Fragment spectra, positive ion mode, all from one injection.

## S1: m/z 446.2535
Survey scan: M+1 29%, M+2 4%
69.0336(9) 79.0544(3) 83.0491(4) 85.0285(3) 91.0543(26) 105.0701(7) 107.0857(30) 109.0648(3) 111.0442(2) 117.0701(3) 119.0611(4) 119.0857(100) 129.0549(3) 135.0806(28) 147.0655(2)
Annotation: Composition C25H36NO6+; not identified further. Confidence 1.00. tR 528 s. Collision energy 60.
Peak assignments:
  m/z 69.0336 C4H5O+
  m/z 91.0543 C7H7+
  m/z 105.0701 C8H9+
  m/z 107.0857 C8H11+
  m/z 119.0857 C9H11+
  m/z 135.0806 C9H11O+

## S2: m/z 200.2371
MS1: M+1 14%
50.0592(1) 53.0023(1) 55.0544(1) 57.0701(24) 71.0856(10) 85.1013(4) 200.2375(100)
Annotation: Composition C13H30N+; not identified further. Class: Organonitrogen compounds. Confidence 1.00. tR 527 s. Collision energy 60.
Peak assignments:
  m/z 57.0701 C4H9+
  m/z 71.0856 C5H11+
  m/z 85.1013 C6H13+
  m/z 200.2375 C13H30N+ precursor

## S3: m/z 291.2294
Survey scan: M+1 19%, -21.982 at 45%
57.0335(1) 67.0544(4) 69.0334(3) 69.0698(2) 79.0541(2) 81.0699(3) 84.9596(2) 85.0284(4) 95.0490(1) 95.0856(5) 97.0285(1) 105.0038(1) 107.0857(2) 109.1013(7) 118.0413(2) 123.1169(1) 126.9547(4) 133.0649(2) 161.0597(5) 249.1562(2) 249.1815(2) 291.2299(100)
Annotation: Composition C17H32NaO2+; not identified further. Another ion of the same compound would help confirm this. Confidence 0.98. tR 568 s. Collision energy 60.
Peak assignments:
  m/z 57.0335 C3H5O+
  m/z 67.0544 C5H7+
  m/z 69.0334 C4H5O+
  m/z 69.0698 C5H9+
  m/z 79.0541 C6H7+
  m/z 81.0699 C6H9+
  m/z 85.0284 C4H5O2+
  m/z 95.0490 C6H7O+
  m/z 95.0856 C7H11+
  m/z 107.0857 C8H11+
  m/z 109.1013 C8H13+
  m/z 123.1169 C9H15+
  m/z 291.2299 C17H32NaO2+ precursor

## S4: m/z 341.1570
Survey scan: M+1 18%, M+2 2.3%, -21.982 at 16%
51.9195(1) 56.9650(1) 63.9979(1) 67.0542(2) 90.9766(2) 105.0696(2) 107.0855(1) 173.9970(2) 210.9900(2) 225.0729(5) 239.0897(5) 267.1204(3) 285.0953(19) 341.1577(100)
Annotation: Likely formula C15H26O7 ([M+Na]+, ion C15H26NaO7+). Confidence 0.95. tR 515 s. Collision energy 60.
Peak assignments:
  m/z 67.0542 C5H7+
  m/z 105.0696 C8H9+
  m/z 107.0855 C8H11+
  m/z 225.0729 C9H14NaO5+
  m/z 239.0897 C10H16NaO5+
  m/z 267.1204 C12H20NaO5+ loss of C3H6O2
  m/z 285.0953 C11H18NaO7+ loss of C4H8
  m/z 341.1577 C15H26NaO7+ precursor

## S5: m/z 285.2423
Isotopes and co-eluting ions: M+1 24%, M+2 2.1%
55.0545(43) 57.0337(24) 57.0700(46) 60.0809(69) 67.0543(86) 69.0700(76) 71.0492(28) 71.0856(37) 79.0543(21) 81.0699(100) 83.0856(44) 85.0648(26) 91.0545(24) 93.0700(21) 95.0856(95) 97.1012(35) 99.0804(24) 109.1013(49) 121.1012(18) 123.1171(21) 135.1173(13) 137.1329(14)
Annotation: Composition C17H33O3+; not identified further. Confidence 0.99. tR 579 s. Collision energy 60.
Peak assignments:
  m/z 55.0545 C4H7+
  m/z 57.0337 C3H5O+
  m/z 57.0700 C4H9+
  m/z 67.0543 C5H7+
  m/z 69.0700 C5H9+
  m/z 71.0492 C4H7O+
  m/z 71.0856 C5H11+
  m/z 79.0543 C6H7+
  m/z 81.0699 C6H9+
  m/z 83.0856 C6H11+
  m/z 85.0648 C5H9O+
  m/z 91.0545 C7H7+
  m/z 93.0700 C7H9+
  m/z 95.0856 C7H11+
  m/z 97.1012 C7H13+
  m/z 99.0804 C6H11O+
  m/z 109.1013 C8H13+
  m/z 121.1012 C9H13+
  m/z 123.1171 C9H15+
  m/z 135.1173 C10H15+
  m/z 137.1329 C10H17+

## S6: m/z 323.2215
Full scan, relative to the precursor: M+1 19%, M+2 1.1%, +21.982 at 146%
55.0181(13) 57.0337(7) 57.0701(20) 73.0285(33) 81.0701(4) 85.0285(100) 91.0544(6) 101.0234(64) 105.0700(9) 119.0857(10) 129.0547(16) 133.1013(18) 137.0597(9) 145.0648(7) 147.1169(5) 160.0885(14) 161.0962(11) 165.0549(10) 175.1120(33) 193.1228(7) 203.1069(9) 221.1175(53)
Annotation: Likely formula C19H30O4 ([M+H]+, ion C19H31O4+). Confidence 0.89. tR 556 s. Collision energy 60.
Peak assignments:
  m/z 55.0181 C3H3O+
  m/z 57.0337 C3H5O+
  m/z 57.0701 C4H9+
  m/z 73.0285 C3H5O2+
  m/z 81.0701 C6H9+
  m/z 85.0285 C4H5O2+
  m/z 91.0544 C7H7+
  m/z 101.0234 C4H5O3+
  m/z 105.0700 C8H9+
  m/z 119.0857 C9H11+
  m/z 129.0547 C6H9O3+
  m/z 133.1013 C10H13+
  m/z 137.0597 C8H9O2+
  m/z 145.0648 C10H9O+
  m/z 147.1169 C11H15+
  m/z 160.0885 C11H12O+•
  m/z 161.0962 C11H13O+
  m/z 165.0549 C9H9O3+
  m/z 175.1120 C12H15O+
  m/z 193.1228 C12H17O2+
  m/z 221.1175 C13H17O3+

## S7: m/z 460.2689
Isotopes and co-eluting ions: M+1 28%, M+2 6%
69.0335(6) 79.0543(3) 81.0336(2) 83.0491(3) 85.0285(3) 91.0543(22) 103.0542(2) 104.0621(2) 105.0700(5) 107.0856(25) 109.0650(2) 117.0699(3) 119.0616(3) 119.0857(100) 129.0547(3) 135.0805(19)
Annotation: Level 4: C26H38NO6+. tR 527 s. Collision energy 60.
Peak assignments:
  m/z 69.0335 C4H5O+
  m/z 91.0543 C7H7+
  m/z 105.0700 C8H9+
  m/z 107.0856 C8H11+
  m/z 119.0857 C9H11+
  m/z 135.0805 C9H11O+

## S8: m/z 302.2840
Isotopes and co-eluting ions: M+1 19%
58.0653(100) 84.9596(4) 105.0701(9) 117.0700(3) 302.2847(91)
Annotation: Composition C21H36N+; not identified further. Confidence 0.99. tR 547 s. Collision energy 60.
Peak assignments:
  m/z 58.0653 C3H8N+
  m/z 105.0701 C8H9+
  m/z 302.2847 C21H36N+ precursor

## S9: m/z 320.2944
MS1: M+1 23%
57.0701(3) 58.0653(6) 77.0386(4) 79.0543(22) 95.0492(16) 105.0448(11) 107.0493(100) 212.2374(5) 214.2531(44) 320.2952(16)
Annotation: Likely formula C21H38NO ([M]+, ion C21H38NO+). Confidence 0.84. tR 542 s. Collision energy 60.
Peak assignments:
  m/z 58.0653 C3H8N+
  m/z 79.0543 C6H7+
  m/z 95.0492 C6H7O+
  m/z 107.0493 C7H7O+
  m/z 212.2374 C14H30N+
  m/z 214.2531 C14H32N+
  m/z 320.2952 C21H38NO+ precursor
Chance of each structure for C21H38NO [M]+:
  dodecyl-[(3-hydroxyphenyl)methyl]-dimethylazanium, CCCCCCCCCCCC[N+](C)(C)Cc1cccc(O)c1 0.15
  CCCCCCCCCCCC[N+](C)(C)Cc1ccc(O)cc1 (in silico) 0.14
  dodecyl-[(2-hydroxyphenyl)methyl]-dimethylazanium, CCCCCCCCCCCC[N+](C)(C)Cc1ccccc1O 0.12
  other 0.59

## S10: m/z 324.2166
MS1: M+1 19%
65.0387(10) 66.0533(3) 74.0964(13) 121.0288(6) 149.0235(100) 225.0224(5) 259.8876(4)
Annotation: Composition C18H30NO4+; not identified further. Class: Benzene and substituted derivatives. Confidence 1.00. tR 572 s. Collision energy 60.
Peak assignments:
  m/z 65.0387 C5H5+
  m/z 74.0964 C4H12N+
  m/z 121.0288 C7H5O2+
  m/z 149.0235 C8H5O3+

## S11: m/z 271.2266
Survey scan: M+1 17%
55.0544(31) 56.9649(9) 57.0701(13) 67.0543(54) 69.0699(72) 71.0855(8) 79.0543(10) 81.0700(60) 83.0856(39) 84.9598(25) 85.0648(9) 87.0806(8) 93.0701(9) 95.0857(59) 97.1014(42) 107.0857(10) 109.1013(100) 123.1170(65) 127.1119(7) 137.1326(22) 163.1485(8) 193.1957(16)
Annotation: Composition C16H31O3+; not identified further. Confidence 1.00. tR 535 s. Collision energy 60.
Peak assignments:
  m/z 55.0544 C4H7+
  m/z 57.0701 C4H9+
  m/z 67.0543 C5H7+
  m/z 69.0699 C5H9+
  m/z 71.0855 C5H11+
  m/z 79.0543 C6H7+
  m/z 81.0700 C6H9+
  m/z 83.0856 C6H11+
  m/z 85.0648 C5H9O+
  m/z 87.0806 C5H11O+
  m/z 93.0701 C7H9+
  m/z 95.0857 C7H11+
  m/z 97.1014 C7H13+
  m/z 107.0857 C8H11+
  m/z 109.1013 C8H13+
  m/z 123.1170 C9H15+
  m/z 127.1119 C8H15O+
  m/z 137.1326 C10H17+
  m/z 193.1957 C14H25+ loss of C2H6O3

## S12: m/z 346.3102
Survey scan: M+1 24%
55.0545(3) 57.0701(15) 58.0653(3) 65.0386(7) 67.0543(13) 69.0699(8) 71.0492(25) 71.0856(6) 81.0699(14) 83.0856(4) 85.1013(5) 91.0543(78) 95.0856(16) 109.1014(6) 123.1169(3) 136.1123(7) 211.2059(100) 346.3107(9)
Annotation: Likely formula C23H40NO ([M]+, ion C23H40NO+). Class: Benzene and substituted derivatives. Confidence 0.94. tR 539 s. Collision energy 60.
Peak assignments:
  m/z 57.0701 C4H9+
  m/z 65.0386 C5H5+
  m/z 67.0543 C5H7+
  m/z 69.0699 C5H9+
  m/z 71.0492 C4H7O+
  m/z 71.0856 C5H11+
  m/z 81.0699 C6H9+
  m/z 85.1013 C6H13+
  m/z 91.0543 C7H7+
  m/z 95.0856 C7H11+
  m/z 109.1014 C8H13+
  m/z 136.1123 C9H14N+
  m/z 211.2059 C14H27O+
  m/z 346.3107 C23H40NO+ precursor
Chance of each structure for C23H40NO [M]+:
  CCCCCCCCCCC(=O)CCC[N+](C)(C)Cc1ccccc1 (in silico) 0.17
  other 0.83

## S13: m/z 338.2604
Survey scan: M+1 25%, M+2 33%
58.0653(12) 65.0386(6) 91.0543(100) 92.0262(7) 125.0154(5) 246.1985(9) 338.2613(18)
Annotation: Composition C21H37ClN+; not identified further. Class: Benzene and substituted derivatives. Confidence 1.00. tR 548 s. Collision energy 60.
Peak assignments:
  m/z 58.0653 C3H8N+
  m/z 65.0386 C5H5+
  m/z 91.0543 C7H7+
  m/z 92.0262 C3H7ClN+
  m/z 125.0154 C7H6Cl+
  m/z 246.1985 C14H29ClN+ loss of C7H8
  m/z 338.2613 C21H37ClN+ precursor

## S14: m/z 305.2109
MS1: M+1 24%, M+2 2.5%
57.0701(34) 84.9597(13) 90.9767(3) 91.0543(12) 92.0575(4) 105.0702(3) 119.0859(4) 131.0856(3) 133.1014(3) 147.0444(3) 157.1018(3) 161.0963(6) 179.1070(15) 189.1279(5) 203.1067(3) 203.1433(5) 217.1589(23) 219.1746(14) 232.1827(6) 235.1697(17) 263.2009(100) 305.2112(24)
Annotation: Composition C19H29O3+; not identified further. Confidence 0.99. tR 569 s. Collision energy 60.
Peak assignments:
  m/z 57.0701 C4H9+
  m/z 91.0543 C7H7+
  m/z 161.0963 C11H13O+
  m/z 179.1070 C11H15O2+
  m/z 189.1279 C13H17O+
  m/z 203.1433 C14H19O+
  m/z 217.1589 C15H21O+ loss of C4H8O2
  m/z 219.1746 C15H23O+ loss of C4H6O2
  m/z 235.1697 C15H23O2+ loss of C4H6O
  m/z 263.2009 C17H27O2+ loss of C2H2O
  m/z 305.2112 C19H29O3+ precursor

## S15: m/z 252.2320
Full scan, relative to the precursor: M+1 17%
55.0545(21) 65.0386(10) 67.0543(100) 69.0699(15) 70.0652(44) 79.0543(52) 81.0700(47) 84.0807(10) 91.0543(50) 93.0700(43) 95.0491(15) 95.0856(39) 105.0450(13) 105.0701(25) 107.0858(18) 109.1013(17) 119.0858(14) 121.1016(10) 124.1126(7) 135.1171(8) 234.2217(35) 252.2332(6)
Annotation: Likely formula C16H29NO ([M+H]+, ion C16H30NO+). Confidence 0.86. tR 511 s. Collision energy 60.
Peak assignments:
  m/z 55.0545 C4H7+
  m/z 65.0386 C5H5+
  m/z 67.0543 C5H7+
  m/z 69.0699 C5H9+
  m/z 70.0652 C4H8N+
  m/z 79.0543 C6H7+
  m/z 81.0700 C6H9+
  m/z 84.0807 C5H10N+
  m/z 91.0543 C7H7+
  m/z 93.0700 C7H9+
  m/z 95.0491 C6H7O+
  m/z 95.0856 C7H11+
  m/z 105.0701 C8H9+
  m/z 107.0858 C8H11+
  m/z 109.1013 C8H13+
  m/z 119.0858 C9H11+
  m/z 121.1016 C9H13+
  m/z 124.1126 C8H14N+
  m/z 135.1171 C10H15+
  m/z 234.2217 C16H28N+ loss of H2O
  m/z 252.2332 C16H30NO+ precursor

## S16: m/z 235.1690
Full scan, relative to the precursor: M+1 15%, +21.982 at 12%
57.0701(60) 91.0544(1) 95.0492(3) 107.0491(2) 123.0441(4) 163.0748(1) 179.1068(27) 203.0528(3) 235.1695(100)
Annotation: Composition C15H23O2+; not identified further. Confidence 1.00. tR 548 s. Collision energy 60.
Peak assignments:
  m/z 57.0701 C4H9+
  m/z 95.0492 C6H7O+
  m/z 123.0441 C7H7O2+
  m/z 179.1068 C11H15O2+ loss of C4H8
  m/z 235.1695 C15H23O2+ precursor

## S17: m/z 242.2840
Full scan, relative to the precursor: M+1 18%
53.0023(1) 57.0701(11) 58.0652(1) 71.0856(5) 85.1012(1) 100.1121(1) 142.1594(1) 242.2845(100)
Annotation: Composition C16H36N+; not identified further. Class: Organonitrogen compounds. Confidence 1.00. tR 563 s. Collision energy 60.
Peak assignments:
  m/z 57.0701 C4H9+
  m/z 58.0652 C3H8N+
  m/z 71.0856 C5H11+
  m/z 85.1012 C6H13+
  m/z 100.1121 C6H14N+
  m/z 142.1594 C9H20N+
  m/z 242.2845 C16H36N+ precursor

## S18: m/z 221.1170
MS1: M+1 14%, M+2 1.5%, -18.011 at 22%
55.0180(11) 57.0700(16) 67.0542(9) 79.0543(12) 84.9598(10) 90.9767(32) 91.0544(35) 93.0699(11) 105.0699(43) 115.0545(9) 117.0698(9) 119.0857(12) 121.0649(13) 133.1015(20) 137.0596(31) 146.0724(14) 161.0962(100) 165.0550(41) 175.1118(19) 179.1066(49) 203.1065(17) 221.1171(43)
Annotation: Composition C13H17O3+; not identified further. Confidence 1.00. tR 538 s. Collision energy 60.
Peak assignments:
  m/z 55.0180 C3H3O+
  m/z 57.0700 C4H9+
  m/z 67.0542 C5H7+
  m/z 79.0543 C6H7+
  m/z 91.0544 C7H7+
  m/z 93.0699 C7H9+
  m/z 105.0699 C8H9+
  m/z 115.0545 C9H7+
  m/z 117.0698 C9H9+
  m/z 119.0857 C9H11+
  m/z 121.0649 C8H9O+
  m/z 133.1015 C10H13+ loss of C3H4O3
  m/z 137.0596 C8H9O2+ loss of C5H8O
  m/z 146.0724 C10H10O+•
  m/z 161.0962 C11H13O+ loss of C2H4O2
  m/z 165.0550 C9H9O3+ loss of C4H8
  m/z 175.1118 C12H15O+ loss of CH2O2
  m/z 179.1066 C11H15O2+ loss of C2H2O
  m/z 203.1065 C13H15O2+ loss of H2O
  m/z 221.1171 C13H17O3+ precursor

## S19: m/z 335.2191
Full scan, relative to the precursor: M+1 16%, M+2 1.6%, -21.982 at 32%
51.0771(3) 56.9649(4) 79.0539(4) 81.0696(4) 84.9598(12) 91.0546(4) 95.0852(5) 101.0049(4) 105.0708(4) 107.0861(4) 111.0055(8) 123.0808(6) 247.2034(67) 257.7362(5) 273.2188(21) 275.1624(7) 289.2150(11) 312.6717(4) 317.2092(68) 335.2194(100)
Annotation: Likely formula C18H32O4 ([M+Na]+, ion C18H32NaO4+). Confidence 0.95. tR 515 s. Collision energy 60.
Peak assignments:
  m/z 79.0539 C6H7+
  m/z 81.0696 C6H9+
  m/z 91.0546 C7H7+
  m/z 95.0852 C7H11+
  m/z 105.0708 C8H9+
  m/z 107.0861 C8H11+
  m/z 111.0055 C3H4NaO3+
  m/z 123.0808 C8H11O+
  m/z 247.2034 C15H28NaO+ loss of C3H4O3
  m/z 273.2188 C17H30NaO+ loss of CH2O3
  m/z 275.1624 C15H24NaO3+ loss of C3H8O
  m/z 289.2150 C17H30NaO2+ loss of CH2O2
  m/z 317.2092 C18H30NaO3+ loss of H2O
  m/z 335.2194 C18H32NaO4+ precursor

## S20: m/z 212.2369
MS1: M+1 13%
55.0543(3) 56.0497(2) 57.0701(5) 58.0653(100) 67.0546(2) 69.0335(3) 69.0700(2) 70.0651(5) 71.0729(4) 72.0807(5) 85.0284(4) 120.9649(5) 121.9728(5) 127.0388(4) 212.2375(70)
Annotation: Composition C14H30N+; not identified further. Confidence 0.91. tR 544 s. Collision energy 60.
Peak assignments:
  m/z 57.0701 C4H9+
  m/z 58.0653 C3H8N+
  m/z 70.0651 C4H8N+
  m/z 72.0807 C4H10N+
  m/z 212.2375 C14H30N+ precursor
Chance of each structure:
  CCCCCCCCC1CCC[N+]1(C)C as [M]+ (in silico) 0.11
  CCCCCCCCCCC1C[N+]1(C)C as [M]+ (in silico) 0.05
  1-(dimethylamino)dodecan-2-ol, CCCCCCCCCCC(O)CN(C)C as [M+H-H2O]+ 0.03
  other 0.81

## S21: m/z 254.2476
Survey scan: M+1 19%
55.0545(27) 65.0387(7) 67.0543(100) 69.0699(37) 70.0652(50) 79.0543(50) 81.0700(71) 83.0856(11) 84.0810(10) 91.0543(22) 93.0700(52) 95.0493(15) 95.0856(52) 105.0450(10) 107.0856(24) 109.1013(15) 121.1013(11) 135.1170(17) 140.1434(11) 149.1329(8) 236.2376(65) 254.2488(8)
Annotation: Likely formula C16H31NO ([M+H]+, ion C16H32NO+). Confidence 0.97. tR 534 s. Collision energy 60.
Peak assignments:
  m/z 55.0545 C4H7+
  m/z 65.0387 C5H5+
  m/z 67.0543 C5H7+
  m/z 69.0699 C5H9+
  m/z 70.0652 C4H8N+
  m/z 79.0543 C6H7+
  m/z 81.0700 C6H9+
  m/z 83.0856 C6H11+
  m/z 84.0810 C5H10N+
  m/z 91.0543 C7H7+
  m/z 93.0700 C7H9+
  m/z 95.0493 C6H7O+
  m/z 95.0856 C7H11+
  m/z 107.0856 C8H11+
  m/z 109.1013 C8H13+
  m/z 121.1013 C9H13+
  m/z 135.1170 C10H15+
  m/z 140.1434 C9H18N+
  m/z 236.2376 C16H30N+ loss of H2O
  m/z 254.2488 C16H32NO+ precursor

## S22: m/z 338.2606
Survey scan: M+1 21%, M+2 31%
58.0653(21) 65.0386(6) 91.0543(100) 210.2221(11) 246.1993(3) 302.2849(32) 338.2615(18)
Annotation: Composition C21H37ClN+; not identified further. Class: Benzene and substituted derivatives. Confidence 1.00. tR 524 s. Collision energy 60.
Peak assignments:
  m/z 58.0653 C3H8N+
  m/z 65.0386 C5H5+
  m/z 91.0543 C7H7+
  m/z 210.2221 C14H28N+
  m/z 302.2849 C21H36N+ loss of HCl
  m/z 338.2615 C21H37ClN+ precursor

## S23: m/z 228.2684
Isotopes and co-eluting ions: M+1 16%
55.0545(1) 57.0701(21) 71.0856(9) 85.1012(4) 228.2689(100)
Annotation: Composition C15H34N+; not identified further. Class: Organonitrogen compounds. Confidence 1.00. tR 567 s. Collision energy 60.
Peak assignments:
  m/z 57.0701 C4H9+
  m/z 71.0856 C5H11+
  m/z 85.1012 C6H13+
  m/z 228.2689 C15H34N+ precursor

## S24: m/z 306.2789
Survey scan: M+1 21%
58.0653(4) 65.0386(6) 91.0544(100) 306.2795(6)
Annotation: Likely formula C20H36NO ([M]+, ion C20H36NO+). Class: Benzene and substituted derivatives. Confidence 0.84. tR 555 s. Collision energy 60.
Peak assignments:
  m/z 65.0386 C5H5+
  m/z 91.0544 C7H7+
  m/z 306.2795 C20H36NO+ precursor
Chance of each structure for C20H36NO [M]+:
  CCCCCCCCCCCC[N+](C)(O)Cc1ccccc1 (in silico) 0.07
  C[N+](C)(CCCCCCCCCCCO)Cc1ccccc1 (in silico) 0.06
  other 0.87

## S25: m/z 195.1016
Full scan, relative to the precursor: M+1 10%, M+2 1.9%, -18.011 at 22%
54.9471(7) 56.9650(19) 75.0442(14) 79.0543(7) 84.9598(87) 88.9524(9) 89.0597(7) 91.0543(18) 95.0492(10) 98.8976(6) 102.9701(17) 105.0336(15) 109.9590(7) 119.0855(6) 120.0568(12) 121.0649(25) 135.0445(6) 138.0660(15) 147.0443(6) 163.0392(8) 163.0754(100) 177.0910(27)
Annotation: Likely formula C11H14O3 ([M+H]+, ion C11H15O3+). Confidence 0.92. tR 562 s. Collision energy 60.
Peak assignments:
  m/z 75.0442 C3H7O2+
  m/z 79.0543 C6H7+
  m/z 91.0543 C7H7+
  m/z 95.0492 C6H7O+
  m/z 105.0336 C7H5O+ loss of C4H10O2
  m/z 119.0855 C9H11+ loss of C2H4O3
  m/z 120.0568 C8H8O+•
  m/z 121.0649 C8H9O+ loss of C3H6O2
  m/z 135.0445 C8H7O2+ loss of C3H8O
  m/z 147.0443 C9H7O2+ loss of C2H8O
  m/z 163.0754 C10H11O2+ loss of CH4O
  m/z 177.0910 C11H13O2+ loss of H2O
Chance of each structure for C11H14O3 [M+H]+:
  1-[4-(dimethoxymethyl)phenyl]ethanone, COC(OC)c1ccc(C(C)=O)cc1 0.17
  other 0.83

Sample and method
Organism: Cormus domestica
Mass spectrometer: Thermo Q Exactive Orbitrap
Study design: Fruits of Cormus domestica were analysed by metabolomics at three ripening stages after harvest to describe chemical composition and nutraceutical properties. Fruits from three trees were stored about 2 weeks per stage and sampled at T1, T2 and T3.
Extract: ethanol:water 4:1
Time: T2 (ripening stage 2)
Material: fruit
Method: positive mode, data-dependent top5 MS2
Sample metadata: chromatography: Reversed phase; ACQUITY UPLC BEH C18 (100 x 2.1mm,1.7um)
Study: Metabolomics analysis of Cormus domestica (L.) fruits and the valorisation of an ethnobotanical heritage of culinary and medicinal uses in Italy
